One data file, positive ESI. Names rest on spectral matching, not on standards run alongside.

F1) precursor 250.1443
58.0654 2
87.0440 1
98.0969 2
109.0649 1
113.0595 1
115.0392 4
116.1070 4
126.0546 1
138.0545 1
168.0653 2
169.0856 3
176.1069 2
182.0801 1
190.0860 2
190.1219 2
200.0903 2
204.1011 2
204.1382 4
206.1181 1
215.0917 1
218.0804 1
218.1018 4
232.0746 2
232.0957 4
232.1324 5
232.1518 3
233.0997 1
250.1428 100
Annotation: Composition C14H20NO3+; not identified further. Retention time: 2.4 min.
Peaks:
58.0654 C3H8N+
87.0440 C4H7O2+
98.0969 C6H12N+
109.0649 C7H9O+
113.0595 C6H9O2+
115.0392 C5H7O3+
116.1070 C6H14NO+
126.0546 C6H8NO2+
138.0545 C7H8NO2+
168.0653 C8H10NO3+ (loss of C6H10)
169.0856 C9H13O3+ (loss of C5H7N)
176.1069 C11H14NO+ (loss of C3H6O2)
190.0860 C11H12NO2+ (loss of C3H8O)
190.1219 C12H16NO+ (loss of C2H4O2)
204.1382 C13H18NO+ (loss of CH2O2)
206.1181 C12H16NO2+ (loss of C2H4O)
232.1324 C14H18NO2+ (loss of H2O)
250.1428 precursor

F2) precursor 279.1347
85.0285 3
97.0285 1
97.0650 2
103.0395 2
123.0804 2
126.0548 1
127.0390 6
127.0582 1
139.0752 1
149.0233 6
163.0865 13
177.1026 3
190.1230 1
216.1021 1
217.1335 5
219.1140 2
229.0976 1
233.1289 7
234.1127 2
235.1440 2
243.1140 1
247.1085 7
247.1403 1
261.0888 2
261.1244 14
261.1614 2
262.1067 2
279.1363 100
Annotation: Not annotated. Retention time: 2.4 min.

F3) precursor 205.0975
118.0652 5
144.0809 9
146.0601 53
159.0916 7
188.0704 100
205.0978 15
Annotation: [M+H]+, C11H12N2O2, NC(Cc1c[nH]c2ccccc12)C(=O)O, Tryptophan [level 2] Ambiguous: O=C(O)CNCc1c[nH]c2ccccc12 fits too. Compound class: Organoheterocyclic compounds > Indoles and derivatives. Retention time: 2.4 min.
Peaks:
118.0652 C8H8N+ (loss of C3H5NO2)
144.0809 C10H10N+ (loss of CH3NO2)
146.0601 C9H8NO+ (loss of C2H5NO)
159.0916 C10H11N2+ (loss of CH2O2)
188.0704 C11H10NO2+ (loss of NH3)
205.0978 precursor

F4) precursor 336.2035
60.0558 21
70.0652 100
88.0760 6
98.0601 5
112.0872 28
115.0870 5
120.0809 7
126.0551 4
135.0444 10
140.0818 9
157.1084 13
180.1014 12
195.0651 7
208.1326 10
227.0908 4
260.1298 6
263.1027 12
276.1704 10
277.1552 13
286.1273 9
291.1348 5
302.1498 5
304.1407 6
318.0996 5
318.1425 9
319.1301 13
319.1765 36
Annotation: C16H26N5O3+; most likely C16H25N5O3 as [M+H]+. No structure assigned. Retention time: 2.4 min.
Peaks:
70.0652 C4H8N+
88.0760 C4H10NO+
98.0601 C5H8NO+
112.0872 C5H10N3+
115.0870 C5H11N2O+
120.0809 C8H10N+
126.0551 C6H8NO2+
135.0444 C8H7O2+
140.0818 C6H10N3O+
157.1084 C6H13N4O+
180.1014 C10H14NO2+
208.1326 C12H18NO2+
276.1704 C15H22N3O2+ (loss of CH4N2O)
277.1552 C15H21N2O3+ (loss of CH5N3)
319.1765 C16H23N4O3+ (loss of NH3)

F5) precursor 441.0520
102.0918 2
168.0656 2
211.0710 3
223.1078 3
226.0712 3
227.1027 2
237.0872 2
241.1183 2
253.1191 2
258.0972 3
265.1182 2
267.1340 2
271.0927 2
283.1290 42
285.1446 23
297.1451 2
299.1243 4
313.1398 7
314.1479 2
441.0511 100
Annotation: No annotation. Retention time: 2.4 min.

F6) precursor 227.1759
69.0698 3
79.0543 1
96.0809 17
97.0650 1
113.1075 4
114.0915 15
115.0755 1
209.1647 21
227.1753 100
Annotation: Composition C12H23N2O2+; not identified further. Retention time: 2.4 min.
Peaks:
69.0698 C5H9+
79.0543 C6H7+
96.0809 C6H10N+
97.0650 C6H9O+
113.1075 C6H13N2+
114.0915 C6H12NO+
115.0755 C6H11O2+
209.1647 C12H21N2O+ (loss of H2O)
227.1753 precursor

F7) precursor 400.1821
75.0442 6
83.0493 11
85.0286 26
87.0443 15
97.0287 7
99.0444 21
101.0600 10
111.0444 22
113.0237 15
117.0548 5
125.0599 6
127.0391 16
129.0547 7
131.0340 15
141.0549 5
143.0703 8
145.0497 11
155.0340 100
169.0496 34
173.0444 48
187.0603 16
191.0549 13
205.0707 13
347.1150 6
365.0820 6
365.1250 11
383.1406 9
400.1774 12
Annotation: C15H30NO11+; most likely C15H26O11 as [M+NH4]+. No structure assigned. Retention time: 2.5 min.
Peaks:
75.0442 C3H7O2+
83.0493 C5H7O+
85.0286 C4H5O2+
87.0443 C4H7O2+
97.0287 C5H5O2+
99.0444 C5H7O2+
101.0600 C5H9O2+
111.0444 C6H7O2+
113.0237 C5H5O3+
117.0548 C5H9O3+
125.0599 C7H9O2+
127.0391 C6H7O3+
129.0547 C6H9O3+
131.0340 C5H7O4+
141.0549 C7H9O3+
143.0703 C7H11O3+
145.0497 C6H9O4+
155.0340 C7H7O4+
169.0496 C8H9O4+
173.0444 C7H9O5+
187.0603 C8H11O5+
191.0549 C7H11O6+
205.0707 C8H13O6+
400.1774 precursor

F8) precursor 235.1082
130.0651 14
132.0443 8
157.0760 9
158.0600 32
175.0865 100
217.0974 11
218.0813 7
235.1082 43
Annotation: C12H15N2O3+; most likely C12H14N2O3 as [M+H]+. No structure assigned. Retention time: 2.5 min.
Peaks:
130.0651 C9H8N+
132.0443 C8H6NO+
157.0760 C10H9N2+ (loss of C2H6O3)
158.0600 C10H8NO+ (loss of C2H7NO2)
175.0865 C10H11N2O+ (loss of C2H4O2)
217.0974 C12H13N2O2+ (loss of H2O)
218.0813 C12H12NO3+ (loss of NH3)
235.1082 precursor
Ranked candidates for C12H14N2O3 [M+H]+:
COC(=O)C(N)CC1C(=O)Nc2ccccc21 (in silico), p=0.15
COC(=O)CC1c2ccccc2NC(=O)C1N, p=0.05
COC(=O)C1CC2c3ccccc3NOC2N1, p=0.05
COC(=O)C1CC2(O)c3ccccc3NC2N1, p=0.05
something else, p=0.70

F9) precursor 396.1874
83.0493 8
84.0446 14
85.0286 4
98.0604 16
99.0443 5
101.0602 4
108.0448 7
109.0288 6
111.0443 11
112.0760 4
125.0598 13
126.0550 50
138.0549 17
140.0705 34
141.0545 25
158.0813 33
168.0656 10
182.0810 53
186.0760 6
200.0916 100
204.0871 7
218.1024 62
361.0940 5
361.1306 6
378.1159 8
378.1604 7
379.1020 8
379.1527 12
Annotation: C16H30NO10+; most likely C16H29NO10 as [M+H]+. No structure assigned. Class: Organooxygen compounds. Retention time: 2.6 min.
Peaks:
83.0493 C5H7O+
84.0446 C4H6NO+
85.0286 C4H5O2+
98.0604 C5H8NO+
99.0443 C5H7O2+
101.0602 C5H9O2+
108.0448 C6H6NO+
109.0288 C6H5O2+
111.0443 C6H7O2+
112.0760 C6H10NO+
125.0598 C7H9O2+
126.0550 C6H8NO2+
138.0549 C7H8NO2+
140.0705 C7H10NO2+
141.0545 C7H9O3+
158.0813 C7H12NO3+
168.0656 C8H10NO3+
182.0810 C9H12NO3+
186.0760 C8H12NO4+
200.0916 C9H14NO4+
204.0871 C8H14NO5+
218.1024 C9H16NO5+

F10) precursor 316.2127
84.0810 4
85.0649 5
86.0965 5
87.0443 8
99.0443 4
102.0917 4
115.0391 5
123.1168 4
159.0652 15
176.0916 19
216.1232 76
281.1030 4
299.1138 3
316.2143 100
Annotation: No annotation. Retention time: 2.6 min.

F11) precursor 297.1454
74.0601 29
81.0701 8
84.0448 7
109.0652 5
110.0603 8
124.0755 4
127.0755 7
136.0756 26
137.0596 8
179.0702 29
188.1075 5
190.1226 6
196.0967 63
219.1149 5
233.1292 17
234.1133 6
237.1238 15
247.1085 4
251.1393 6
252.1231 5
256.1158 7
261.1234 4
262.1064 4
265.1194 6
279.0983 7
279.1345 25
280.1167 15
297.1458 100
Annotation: C14H21N2O5+; most likely C14H20N2O5 as [M+H]+. No structure assigned. Class: Carboxylic acids and derivatives. Retention time: 2.6 min.
Peaks:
74.0601 C3H8NO+
81.0701 C6H9+
84.0448 C4H6NO+
109.0652 C7H9O+
110.0603 C6H8NO+
124.0755 C7H10NO+
127.0755 C7H11O2+
136.0756 C8H10NO+
137.0596 C8H9O2+
179.0702 C10H11O3+
188.1075 C12H14NO+
190.1226 C12H16NO+
196.0967 C10H14NO3+
233.1292 C13H17N2O2+ (loss of CH2O2 + H2O)
234.1133 C13H16NO3+ (loss of CH5NO2)
237.1238 C12H17N2O3+ (loss of C2H4O2)
247.1085 C13H15N2O3+ (loss of CH6O2)
251.1393 C13H19N2O3+ (loss of CH2O2)
252.1231 C13H18NO4+ (loss of CH3NO)
261.1234 C14H17N2O3+ (loss of 2 H2O)
262.1064 C14H16NO4+ (loss of H2O + NH3)
265.1194 C13H17N2O4+ (loss of CH4O)
279.1345 C14H19N2O4+ (loss of H2O)
297.1458 precursor

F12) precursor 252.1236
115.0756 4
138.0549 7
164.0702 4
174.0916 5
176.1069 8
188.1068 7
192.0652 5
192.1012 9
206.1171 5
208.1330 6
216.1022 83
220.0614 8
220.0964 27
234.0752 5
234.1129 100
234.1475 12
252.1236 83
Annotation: C13H18NO4+; most likely C13H17NO4 as [M+H]+. No structure assigned. Retention time: 2.6 min.
Peaks:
115.0756 C6H11O2+
138.0549 C7H8NO2+
164.0702 C9H10NO2+ (loss of C4H8O2)
174.0916 C11H12NO+ (loss of C2H6O3)
176.1069 C11H14NO+ (loss of C2H4O3)
188.1068 C12H14NO+ (loss of CH2O2 + H2O)
192.0652 C10H10NO3+ (loss of C3H8O)
192.1012 C11H14NO2+ (loss of C2H4O2)
206.1171 C12H16NO2+ (loss of CH2O2)
208.1330 C12H18NO2+ (loss of CO2)
216.1022 C13H14NO2+ (loss of 2 H2O)
220.0964 C12H14NO3+ (loss of CH4O)
234.1129 C13H16NO3+ (loss of H2O)
252.1236 precursor

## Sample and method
Listed for the study as a whole: environmental samples, Synechococcus
MS platform: Q Exactive
Method: positive mode, Q Exactive, MS2 DDA
Material: marine DOM extract only
Project: DOM LCMS Interlab Ring Trial - Lab 2
Keywords: Interlab DOM LCMS ring trial
